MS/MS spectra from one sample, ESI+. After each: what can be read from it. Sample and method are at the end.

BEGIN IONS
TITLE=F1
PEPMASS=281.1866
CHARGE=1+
77.0821 3
80.0501 39 C5H6N+
94.0655 7 C6H8N+ (loss of C9H17NO3)
122.0966 25 C8H12N+ (loss of C7H13NO3)
136.0759 4
136.1121 100 C9H14N+ (loss of C6H11NO3)
167.1177 13 C9H15N2O+ (loss of C6H10O2)
235.1804 74 C14H23N2O+ (loss of CH2O2)
237.1966 7 C14H25N2O+ (loss of CO2)
249.1602 8 C14H21N2O2+ (loss of CH4O)
263.1758 3
281.1858 35 C15H25N2O3+ precursor
END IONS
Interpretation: Likely formula C15H24N2O3 ([M+H]+, ion C15H25N2O3+). Retention time: 6.0 min.
Candidates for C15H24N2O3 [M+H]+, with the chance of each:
  O=C1C(O)C(O)CC2C3CCCN4CCCC(CN12)C34 (0.12)
  something else (0.88)

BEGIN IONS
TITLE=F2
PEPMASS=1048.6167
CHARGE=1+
77.0567 3
126.0220 14 C2H8NO3S+
199.1482 4
208.0638 7 C7H14NO4S+
209.1324 8
211.1484 2
213.1638 5 C16H21+
227.1439 9 C16H19O+
227.1793 5 C17H23+
308.2088 3
308.2372 3
308.2647 3
319.2418 16
337.2525 42
462.2674 100
480.2777 25
498.2867 19
516.2969 8
END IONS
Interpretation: Composition C52H94N3O14S2+; not identified further. This ion alone may not settle the call. Retention time: 6.1 min.

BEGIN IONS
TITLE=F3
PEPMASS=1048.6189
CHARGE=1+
77.0749 3
77.0826 4
126.0221 14 C2H8NO3S+
209.1331 8 C16H17+
227.1425 6 C16H19O+
227.1785 5 C17H23+
308.2970 4
308.3257 6
308.3817 3
319.2409 15
337.2520 37
462.2673 100
480.2773 31
498.2899 18
516.2971 6
546.3437 3
692.0768 3
1029.9496 4
END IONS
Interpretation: Composition C52H94N3O14S2+; not identified further. This ion alone may not settle the call. Retention time: 6.1 min.

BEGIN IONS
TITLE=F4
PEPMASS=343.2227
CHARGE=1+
77.0059 9
81.0704 7 C6H9+
83.0862 3
85.0654 7 C5H9O+
86.0970 100 C5H12N+
95.0164 31
95.0859 12 C7H11+
105.0341 4 C7H5O+
109.1016 5 C8H13+
118.0864 66 C5H12NO2+
132.1020 29 C6H14NO2+
146.1178 5 C7H16NO2+ (loss of C10H15NO3)
170.1540 6 C10H20NO+ (loss of C7H11NO4)
184.1329 11 C10H18NO2+ (loss of C7H13NO3)
198.1488 33 C11H20NO2+ (loss of C6H11NO3)
240.2320 63 C15H30NO+ (loss of C2HNO4)
283.1640 5 C14H23N2O4+ (loss of C3H8O)
325.2557 26
END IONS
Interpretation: Likely formula C17H30N2O5 ([M+H]+, ion C17H31N2O5+). Class: Carboxylic acids and derivatives. Retention time: 6.1 min.
Candidates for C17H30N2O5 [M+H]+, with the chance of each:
  CC(C)CC(=O)C(=O)NC(CC(C)C)C(=O)NC(C(=O)O)C(C)C (in silico) (0.07)
  CCC(C)C(=O)C(=O)NC(CC(C)C)C(=O)NC(C(=O)O)C(C)C (in silico) (0.03)
  something else (0.90)

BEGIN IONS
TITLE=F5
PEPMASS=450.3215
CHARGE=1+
76.0399 11 C2H6NO2+
95.0859 4 C7H11+
107.0859 5 C8H11+
135.1168 6 C10H15+
147.1168 6 C11H15+
149.1324 4 C11H17+
158.0809 6 C7H12NO3+
161.1324 7 C12H17+
201.1636 6 C15H21+
211.1478 7 C16H19+
215.1795 10 C16H23+
225.1635 4 C17H21+
229.1589 6 C16H21O+
229.1943 4 C17H25+
321.2574 20 C24H33+ (loss of C2H11NO5)
339.2680 29 C24H35O+ (loss of C2H9NO4)
414.3000 100 C26H40NO3+ (loss of 2 H2O)
432.3110 6 C26H42NO4+ (loss of H2O)
END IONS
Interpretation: Glycoursodeoxycholic acid, CC(CCC(=O)NCC(=O)O)C1CCC2C3C(O)CC4CC(O)CCC4(C)C3CCC12C or a close isomer (C26H43NO5, [M+H]+). Retention time: 6.1 min.
Candidates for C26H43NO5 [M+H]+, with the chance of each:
  glycodeoxycholic acid, CC(CCC(=O)NCC(=O)O)C1CCC2C3CCC4CC(O)CCC4(C)C3CC(O)C12C (0.30)
  Glycoursodeoxycholic acid, CC(CCC(=O)NCC(=O)O)C1CCC2C3C(O)CC4CC(O)CCC4(C)C3CCC12C (0.11)
  something else (0.59)

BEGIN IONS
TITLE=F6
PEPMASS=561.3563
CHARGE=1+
126.0221 18 C2H8NO3S+
157.1017 2
159.1173 3
185.1330 2
199.1479 4 C15H19+
208.0635 7 C7H14NO4S+
209.1323 11
211.1486 2
213.1643 4 C16H21+
227.1431 9 C16H19O+
227.1784 4
319.2415 18 C16H35N2O2S+
337.2524 42 C16H37N2O3S+
462.2671 100 C26H40NO4S+ (loss of C2H13NO3)
480.2777 23 C26H42NO5S+ (loss of C2H11NO2)
498.2883 7 C26H44NO6S+ (loss of C2H9NO)
561.3553 7 C28H53N2O7S+ precursor
END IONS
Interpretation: Likely formula C28H49NO7S ([M+NH4]+, ion C28H53N2O7S+). Retention time: 6.1 min.

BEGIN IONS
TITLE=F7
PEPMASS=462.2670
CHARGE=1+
77.0830 8
126.0222 60 C2H8NO3S+
159.1167 17 C12H15+
185.1326 13 C14H17+
199.1480 20 C15H19+
208.0633 20 C7H14NO4S+
209.1323 31 C16H17+
211.1478 11 C16H19+
213.1634 15 C16H21+
225.1635 10 C17H21+
227.1433 22 C16H19O+
227.1793 11 C17H23+
308.3132 10
308.3415 10
309.2581 11
319.2422 41 C24H31+ (loss of C2H9NO4S)
337.2523 75 C24H33O+ (loss of C2H7NO3S)
462.2672 100 C26H40NO4S+ precursor
END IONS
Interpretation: Level 3: related to the [M+H-H2O]+ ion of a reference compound, CC(CCC(=O)NCCS(=O)(=O)O)C1CCC2C3CCC4CCCCC4(C)C3CC(O)C12C, with -H4 (-4.0313 Da). Ion formula C26H40NO4S+. The formula is firmer than the structure. Co-elutes with F6, which gives this ion as a fragment: possibly formed in the source. Retention time: 6.2 min.

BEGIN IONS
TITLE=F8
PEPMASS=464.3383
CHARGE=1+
77.0827 6
90.0554 60 C3H8NO2+
95.0860 6 C7H11+
107.0857 7 C8H11+
135.1165 15 C10H15+
175.1484 6 C13H19+
201.1640 8 C15H21+
211.1478 12 C16H19+
213.1635 7 C16H21+
215.1790 14 C16H23+
229.1589 9 C16H21O+
239.1801 7 C18H23+
308.3273 8
308.3562 7
321.2581 23 C24H33+ (loss of C3H13NO5)
339.2680 37 C24H35O+ (loss of C3H11NO4)
428.3163 100 C27H42NO3+ (loss of 2 H2O)
446.3264 7 C27H44NO4+ (loss of H2O)
END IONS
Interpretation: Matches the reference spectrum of Ala-DCA. Formula C27H45NO5, ion [M+H]+, structure CC(NC(=O)CCC(C)C1CCC2C3CCC4CC(O)CCC4(C)C3CC(O)C12C)C(=O)O. Ambiguous: Ala-HDCA (CC(NC(=O)CCC(C)C1CCC2C3CC(O)C4CC(O)CCC4(C)C3CCC12C)C(=O)O) fits too. Retention time: 6.3 min.

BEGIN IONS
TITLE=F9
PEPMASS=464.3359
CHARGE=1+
90.0555 53 C3H8NO2+
107.0856 7 C8H11+
121.1012 6 C9H13+
135.1168 9 C10H15+
147.1164 7 C11H15+
159.1167 8 C12H15+
172.0970 6 C8H14NO3+
199.1477 7 C15H19+
211.1481 7 C16H19+
215.1798 15 C16H23+
225.1621 7
229.1590 7 C16H21O+
308.3383 7
308.3692 8
321.2579 23 C24H33+ (loss of C3H13NO5)
339.2680 35 C24H35O+ (loss of C3H11NO4)
428.3161 100 C27H42NO3+ (loss of 2 H2O)
446.3247 7 C27H44NO4+ (loss of H2O)
END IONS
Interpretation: Neutral formula C27H45NO5 ([M+H]+); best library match Ala-DCA, SMILES CC(NC(=O)CCC(C)C1CCC2C3CCC4CC(O)CCC4(C)C3CC(O)C12C)C(=O)O. Ambiguous: Ala-HDCA (CC(NC(=O)CCC(C)C1CCC2C3CC(O)C4CC(O)CCC4(C)C3CCC12C)C(=O)O) fits too. Retention time: 6.3 min.

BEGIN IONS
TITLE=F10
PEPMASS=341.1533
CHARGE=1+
91.0546 15 C7H7+
105.0338 25 C7H5O+
105.0703 100 C8H9+
204.0944 13 C16H12+•
217.1012 44 C17H13+ (loss of C7H8O2)
218.0736 14 C16H10O+•
219.0818 10 C16H11O+ (loss of C8H10O)
219.1162 21 C17H15+ (loss of C7H6O2)
221.0961 11 C16H13O+ (loss of C8H8O)
232.0886 14 C17H12O+•
245.0962 55 C18H13O+ (loss of C6H8O)
255.1173 10 C20H15+ (loss of C4H6O2)
280.1256 10 C22H16+•
281.1329 12 C22H17+ (loss of C2H4O2)
295.1480 36 C23H19+ (loss of CH2O2)
305.1326 17 C24H17+ (loss of 2 H2O)
323.1427 91 C24H19O+ (loss of H2O)
341.1541 8 C24H21O2+ precursor
END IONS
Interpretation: Composition C24H21O2+; not identified further. Retention time: 6.5 min.

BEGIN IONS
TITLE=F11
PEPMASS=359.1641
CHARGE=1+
91.0547 13 C7H7+
105.0339 10 C7H5O+
105.0702 90 C8H9+
121.0649 7 C8H9O+
177.0881 9
193.1007 5 C15H13+ (loss of C9H10O3)
217.1011 24 C17H13+ (loss of C7H10O3)
218.0725 6
219.0813 10 C16H11O+ (loss of C8H12O2)
219.1167 14 C17H15+ (loss of C7H8O3)
232.0879 8
245.0959 55 C18H13O+ (loss of C6H10O2)
255.1171 7 C20H15+ (loss of C4H8O3)
281.1323 12 C22H17+ (loss of C2H6O3)
295.1479 36 C23H19+ (loss of CH2O2 + H2O)
305.1322 19 C24H17+ (loss of 3 H2O)
323.1429 100 C24H19O+ (loss of 2 H2O)
341.1536 13 C24H21O2+ (loss of H2O)
END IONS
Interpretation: Composition C24H23O3+; not identified further. Retention time: 6.5 min.

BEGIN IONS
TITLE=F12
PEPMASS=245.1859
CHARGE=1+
86.0969 100 C5H12N+ (loss of C7H13NO3)
120.0809 9 C8H10N+ (loss of C4H15NO3)
132.1019 5 C6H14NO2+ (loss of C6H11NO)
154.0737 4
172.1124 2
181.0970 11
217.1335 4
245.1854 10 C12H25N2O3+ precursor
END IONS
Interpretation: Likely formula C12H24N2O3 ([M+H]+, ion C12H25N2O3+). Class: Carboxylic acids and derivatives. Retention time: 6.7 min.
Candidates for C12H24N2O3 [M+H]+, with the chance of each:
  Leucylleucine, CC(C)CC(N)C(=O)NC(CC(C)C)C(=O)O (0.30)
  H-Leu-Ile-OH, CCC(C)C(NC(=O)C(N)CC(C)C)C(=O)O (0.05)
  Isoleucylisoleucine, CCC(C)C(N)C(=O)NC(C(=O)O)C(C)CC (0.03)
  H-Ile-Leu-OH, CCC(C)C(N)C(=O)NC(CC(C)C)C(=O)O (0.03)
  something else (0.59)

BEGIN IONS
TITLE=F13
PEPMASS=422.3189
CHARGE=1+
131.0854 4 C10H11+
143.0857 3
159.1168 100 C12H15+
219.1491 19 C13H19N2O+
337.2517 5 C24H33O+ (loss of C3H7N3)
355.2625 10
369.2785 6
377.2585 30 C25H33N2O+ (loss of C2H7N)
387.2895 10
END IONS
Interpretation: Composition C27H40N3O+; not identified further. Retention time: 6.8 min.

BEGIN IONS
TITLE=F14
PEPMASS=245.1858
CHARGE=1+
86.0970 100 C5H12N+ (loss of C7H13NO3)
120.0810 15 C8H10N+ (loss of C4H15NO3)
125.0712 4
132.1019 5 C6H14NO2+ (loss of C6H11NO)
154.0738 6
172.1118 2
181.0971 23
199.1803 2
217.1339 5
245.1858 9 C12H25N2O3+ precursor
END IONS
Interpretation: Likely formula C12H24N2O3 ([M+H]+, ion C12H25N2O3+). Retention time: 7.0 min.
Candidates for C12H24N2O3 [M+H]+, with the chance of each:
  Leucylleucine, CC(C)CC(N)C(=O)NC(CC(C)C)C(=O)O (0.30)
  H-Leu-Ile-OH, CCC(C)C(NC(=O)C(N)CC(C)C)C(=O)O (0.05)
  Isoleucylisoleucine, CCC(C)C(N)C(=O)NC(C(=O)O)C(C)CC (0.03)
  H-Ile-Leu-OH, CCC(C)C(N)C(=O)NC(CC(C)C)C(=O)O (0.03)
  something else (0.59)

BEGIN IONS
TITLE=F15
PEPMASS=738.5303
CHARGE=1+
81.0705 14 C6H9+
83.0861 7 C6H11+
85.1018 4
93.0702 3
95.0861 13 C7H11+
97.1017 7 C7H13+
107.0856 3
109.1017 6 C8H13+
111.1171 3
121.1013 5 C9H13+
123.1171 4 C9H15+
135.1168 5 C10H15+
137.1322 3
237.2211 3
239.2370 3
311.2581 3
313.2749 3
549.4874 100 C35H65O4+ (loss of C3H12NO6P)
END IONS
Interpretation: PG 32:1, C38H73O10P, [M+NH4]+; phosphatidylglycerol (or its isomer BMP) by its class-specific fragments. Sum composition; the individual chains are not resolved. Retention time: 7.0 min.

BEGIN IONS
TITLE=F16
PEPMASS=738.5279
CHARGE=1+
77.0994 2
81.0704 12 C6H9+
83.0860 9 C6H11+
85.1016 6 C6H13+
93.0703 4
95.0859 13 C7H11+
97.1014 7 C7H13+
109.1015 8 C8H13+
111.1172 2
121.1014 5 C9H13+
123.1167 4 C9H15+
135.1170 2
137.1325 2
149.1326 2
237.2207 3
308.3766 2
311.2580 3
549.4874 100 C35H65O4+ (loss of C3H12NO6P)
END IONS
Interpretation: Fragments are those of a phosphatidylglycerol (or its isomer BMP). Mass fits PG 32:1, C38H73O10P, as [M+NH4]+. Retention time: 7.0 min.

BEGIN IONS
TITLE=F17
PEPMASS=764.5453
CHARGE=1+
77.0988 3
77.1029 4
81.0705 15 C6H9+
83.0860 7 C6H11+
93.0706 4
95.0861 19 C7H11+
97.1016 10 C7H13+
107.0857 3
109.1015 7 C8H13+
121.1014 11 C9H13+
123.1172 4
135.1165 7 C10H15+
137.1323 3
149.1324 3
237.2212 2
265.2529 4
311.2576 3
575.5031 100 C37H67O4+ (loss of C3H12NO6P)
END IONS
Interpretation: Fragments are those of a phosphatidylglycerol (or its isomer BMP). Mass fits PG 34:2, C40H75O10P, as [M+NH4]+. Only the total of carbons and double bonds is known. Retention time: 7.1 min.

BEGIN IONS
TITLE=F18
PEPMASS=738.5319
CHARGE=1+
77.1020 2
77.1059 3
79.0547 3
81.0703 13 C6H9+
83.0860 9 C6H11+
85.1017 4
93.0702 3
95.0861 19 C7H11+
97.1014 5 C7H13+
107.0860 2
109.1014 7 C8H13+
121.1014 5 C9H13+
123.1171 5 C9H15+
135.1170 4 C10H15+
137.1326 4
219.2100 2
237.2210 3
549.4878 100 C35H65O4+ (loss of C3H12NO6P)
END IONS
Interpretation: Fragments are those of a phosphatidylglycerol (or its isomer BMP). Mass fits PG 32:1, C38H73O10P, as [M+NH4]+. Retention time: 7.1 min.

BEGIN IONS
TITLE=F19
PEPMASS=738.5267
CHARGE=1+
77.1038 2
77.1076 3
81.0705 12 C6H9+
83.0862 8 C6H11+
85.1015 5 C6H13+
89.0602 3
93.0702 4 C7H9+
95.0860 16 C7H11+
97.1015 6 C7H13+
109.1017 10 C8H13+
121.1014 5 C9H13+
123.1166 6 C9H15+
135.1169 4
237.2215 3
239.2379 3
308.3788 2
311.2588 2
549.4874 100 C35H65O4+ (loss of C3H12NO6P)
END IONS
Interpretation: Lipid: PG 32:1 (C38H73O10P, [M+NH4]+). Retention time: 7.1 min.

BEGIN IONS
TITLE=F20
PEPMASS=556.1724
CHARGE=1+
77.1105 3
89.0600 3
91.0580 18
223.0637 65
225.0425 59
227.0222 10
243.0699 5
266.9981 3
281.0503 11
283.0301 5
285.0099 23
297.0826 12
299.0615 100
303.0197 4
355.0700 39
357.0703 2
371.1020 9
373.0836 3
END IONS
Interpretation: Not annotated. Retention time: 7.5 min.

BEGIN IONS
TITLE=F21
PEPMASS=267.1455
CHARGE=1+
89.1079 1 C4H13N2+ (loss of C8H6N2O3)
114.1028 26 C5H12N3+ (loss of C7H7NO3)
115.0868 12 C5H11N2O+ (loss of C7H8N2O2)
131.1281 1
137.0234 34 C7H5O3+ (loss of C5H14N4)
165.1014 1
207.1128 24 C11H15N2O2+ (loss of CH4N2O)
208.0969 32 C11H14NO3+ (loss of CH5N3)
225.1237 3 C11H17N2O3+ (loss of CH2N2)
248.2094 1
250.1185 31 C12H16N3O3+ (loss of NH3)
267.1451 100 C12H19N4O3+ precursor
END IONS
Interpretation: Likely formula C12H18N4O3 ([M+H]+, ion C12H19N4O3+). Retention time: 8.1 min.
Candidates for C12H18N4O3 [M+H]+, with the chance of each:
  N-[4-(diaminomethylideneamino)butyl]-3,4-dihydroxybenzamide, N=C(N)NCCCCNC(=O)c1ccc(O)c(O)c1 (in silico) (0.07)
  N-[4-(diaminomethylideneamino)butyl]-2,4-dihydroxybenzamide, N=C(N)NCCCCNC(=O)c1ccc(O)cc1O (in silico) (0.03)
  something else (0.90)

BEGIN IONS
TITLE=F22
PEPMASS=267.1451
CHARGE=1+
97.0761 1
114.1029 30 C5H12N3+ (loss of C7H7NO3)
115.0869 13 C5H11N2O+ (loss of C7H8N2O2)
121.0843 2
131.1291 2 C5H15N4+ (loss of C7H4O3)
137.0233 39 C7H5O3+ (loss of C5H14N4)
142.1229 1
162.1526 1
187.9694 1
207.1129 32 C11H15N2O2+ (loss of CH4N2O)
208.0968 33 C11H14NO3+ (loss of CH5N3)
210.1877 1
225.1243 2 C11H17N2O3+ (loss of CH2N2)
250.1187 27 C12H16N3O3+ (loss of NH3)
250.1437 2
267.1453 100 C12H19N4O3+ precursor
END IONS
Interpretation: Likely formula C12H18N4O3 ([M+H]+, ion C12H19N4O3+). Retention time: 8.8 min.
Candidates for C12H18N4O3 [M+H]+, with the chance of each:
  N-[4-(diaminomethylideneamino)butyl]-3,4-dihydroxybenzamide, N=C(N)NCCCCNC(=O)c1ccc(O)c(O)c1 (in silico) (0.07)
  N-[4-(diaminomethylideneamino)butyl]-2,4-dihydroxybenzamide, N=C(N)NCCCCNC(=O)c1ccc(O)cc1O (in silico) (0.03)
  something else (0.90)

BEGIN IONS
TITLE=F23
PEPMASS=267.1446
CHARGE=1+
89.1080 2
97.0763 2 C5H9N2+ (loss of C7H10N2O3)
114.1029 27 C5H12N3+ (loss of C7H7NO3)
115.0868 11 C5H11N2O+ (loss of C7H8N2O2)
131.1291 1
137.0233 41 C7H5O3+ (loss of C5H14N4)
207.1128 30 C11H15N2O2+ (loss of CH4N2O)
208.0967 34 C11H14NO3+ (loss of CH5N3)
225.1234 2 C11H17N2O3+ (loss of CH2N2)
250.1184 30 C12H16N3O3+ (loss of NH3)
267.1451 100 C12H19N4O3+ precursor
END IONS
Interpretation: Likely formula C12H18N4O3 ([M+H]+, ion C12H19N4O3+). Retention time: 8.9 min.
Candidates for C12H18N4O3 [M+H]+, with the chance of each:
  N-[4-(diaminomethylideneamino)butyl]-3,4-dihydroxybenzamide, N=C(N)NCCCCNC(=O)c1ccc(O)c(O)c1 (in silico) (0.07)
  N-[4-(diaminomethylideneamino)butyl]-2,4-dihydroxybenzamide, N=C(N)NCCCCNC(=O)c1ccc(O)cc1O (in silico) (0.03)
  something else (0.90)

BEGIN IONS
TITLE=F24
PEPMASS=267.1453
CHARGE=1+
89.1080 1
97.0767 1
98.0605 1
113.9640 1
114.1028 24 C5H12N3+ (loss of C7H7NO3)
115.0869 10 C5H11N2O+ (loss of C7H8N2O2)
131.1293 1
137.0234 37 C7H5O3+ (loss of C5H14N4)
194.0811 1
207.1128 29 C11H15N2O2+ (loss of CH4N2O)
208.0968 31 C11H14NO3+ (loss of CH5N3)
225.1239 3 C11H17N2O3+ (loss of CH2N2)
250.1184 27 C12H16N3O3+ (loss of NH3)
267.1451 100 C12H19N4O3+ precursor
END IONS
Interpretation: Likely formula C12H18N4O3 ([M+H]+, ion C12H19N4O3+). Retention time: 9.0 min.
Candidates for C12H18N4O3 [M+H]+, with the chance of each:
  N-[4-(diaminomethylideneamino)butyl]-3,4-dihydroxybenzamide, N=C(N)NCCCCNC(=O)c1ccc(O)c(O)c1 (in silico) (0.07)
  N-[4-(diaminomethylideneamino)butyl]-2,4-dihydroxybenzamide, N=C(N)NCCCCNC(=O)c1ccc(O)cc1O (in silico) (0.03)
  something else (0.90)

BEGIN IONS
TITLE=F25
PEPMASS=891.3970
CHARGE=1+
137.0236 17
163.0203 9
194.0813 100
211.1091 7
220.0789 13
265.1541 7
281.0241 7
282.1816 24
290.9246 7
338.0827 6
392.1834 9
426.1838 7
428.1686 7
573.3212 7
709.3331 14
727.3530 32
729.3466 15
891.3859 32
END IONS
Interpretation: Unknown. Retention time: 9.0 min.

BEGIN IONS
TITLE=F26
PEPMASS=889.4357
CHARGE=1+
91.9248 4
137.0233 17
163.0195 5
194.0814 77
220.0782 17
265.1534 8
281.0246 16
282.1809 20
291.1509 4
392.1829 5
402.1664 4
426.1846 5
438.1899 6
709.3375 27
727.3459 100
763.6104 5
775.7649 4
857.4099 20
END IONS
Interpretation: Unassigned. Retention time: 9.0 min.

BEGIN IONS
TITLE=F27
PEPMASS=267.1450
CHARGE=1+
89.1078 1 C4H13N2+ (loss of C8H6N2O3)
90.9772 1
91.9254 1
97.0763 1
98.0601 1 C5H8NO+ (loss of C7H11N3O2)
110.9368 1
113.9639 3
114.1029 24 C5H12N3+ (loss of C7H7NO3)
115.0868 12 C5H11N2O+ (loss of C7H8N2O2)
131.1293 2 C5H15N4+ (loss of C7H4O3)
137.0233 34 C7H5O3+ (loss of C5H14N4)
189.1868 1
207.1127 29 C11H15N2O2+ (loss of CH4N2O)
208.0969 32 C11H14NO3+ (loss of CH5N3)
225.1239 2 C11H17N2O3+ (loss of CH2N2)
250.0930 2
250.1185 28 C12H16N3O3+ (loss of NH3)
267.1451 100 C12H19N4O3+ precursor
END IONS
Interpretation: Likely formula C12H18N4O3 ([M+H]+, ion C12H19N4O3+). Retention time: 9.1 min.
Candidates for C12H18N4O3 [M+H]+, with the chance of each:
  N-[4-(diaminomethylideneamino)butyl]-3,4-dihydroxybenzamide, N=C(N)NCCCCNC(=O)c1ccc(O)c(O)c1 (in silico) (0.07)
  N-[4-(diaminomethylideneamino)butyl]-2,4-dihydroxybenzamide, N=C(N)NCCCCNC(=O)c1ccc(O)cc1O (in silico) (0.03)
  something else (0.90)

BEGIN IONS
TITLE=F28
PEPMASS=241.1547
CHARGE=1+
86.0969 4 C5H12N+ (loss of C7H9NO3)
91.0546 4 C7H7+ (loss of C5H14N2O3)
98.0605 16 C5H8NO+ (loss of C7H13NO2)
100.0761 74 C5H10NO+ (loss of C7H11NO2)
114.0913 5 C6H12NO+ (loss of C6H9NO2)
120.0812 3 C8H10N+ (loss of C4H11NO3)
125.0710 4 C6H9N2O+ (loss of C6H12O2)
128.0709 12 C6H10NO2+ (loss of C6H11NO)
153.1391 4 C9H17N2+ (loss of C3H4O3)
181.0969 3 C9H13N2O2+ (loss of C3H8O)
181.1335 48 C10H17N2O+ (loss of C2H4O2)
195.1132 4 C10H15N2O2+ (loss of C2H6O)
195.1494 4 C11H19N2O+ (loss of CH2O2)
209.0927 5
209.1285 18 C11H17N2O2+ (loss of CH4O)
213.1597 13 C11H21N2O2+ (loss of CO)
223.1073 4
241.1545 100 C12H21N2O3+ precursor
END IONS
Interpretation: Likely formula C12H20N2O3 ([M+H]+, ion C12H21N2O3+). Retention time: 10.7 min.
Candidates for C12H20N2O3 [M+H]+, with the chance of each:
  Gallaecimonamide B, COC12CCCN1C(=O)C(CC(C)C)NC2=O (0.21)
  Methylcordysinin A, COC1CCC2C(=O)NC(CC(C)C)C(=O)N12 (0.13)
  something else (0.66)

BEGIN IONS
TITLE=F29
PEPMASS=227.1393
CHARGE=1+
86.0606 27 C4H8NO+ (loss of C7H11NO2)
86.0970 78 C5H12N+ (loss of C6H7NO3)
90.9772 23
98.0606 4 C5H8NO+ (loss of C6H11NO2)
100.0761 10 C5H10NO+ (loss of C6H9NO2)
113.9640 7
114.0552 5 C5H8NO2+ (loss of C6H11NO)
114.0916 10 C6H12NO+ (loss of C5H7NO2)
153.1386 12 C9H17N2+ (loss of C2H2O3)
154.1589 8
167.1180 8 C9H15N2O+ (loss of C2H4O2)
181.1334 21 C10H17N2O+ (loss of CH2O2)
182.1175 3
182.1540 12
199.1441 9 C10H19N2O2+ (loss of CO)
199.1805 7
209.1285 6 C11H17N2O2+ (loss of H2O)
227.1392 100 C11H19N2O3+ precursor
END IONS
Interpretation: Likely formula C11H18N2O3 ([M+H]+, ion C11H19N2O3+). Retention time: 10.7 min.
Candidates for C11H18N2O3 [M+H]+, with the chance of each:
  cyclo(L-Leu-L-4-Hyp), CC(C)CC1NC(=O)C2CC(O)CN2C1=O (0.15)
  CC(C)CC1NC(=O)C2C(O)CCN2C1=O (0.11)
  CCC(C)C1NC(=O)C2CC(O)CN2C1=O (0.06)
  CCC(C)C1NC(=O)C2C(O)CCN2C1=O (0.04)
  CC(C)CC1N=C(O)C2CCC(O)N2C1=O (0.03)
  something else (0.61)

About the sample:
Sample origin: Alteromonas
Instrument: Q Exactive
Medium: iron-free medium
Extract: PPL SPE, acidified to pH 2
Method: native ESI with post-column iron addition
Genotype: wild type
Dataset: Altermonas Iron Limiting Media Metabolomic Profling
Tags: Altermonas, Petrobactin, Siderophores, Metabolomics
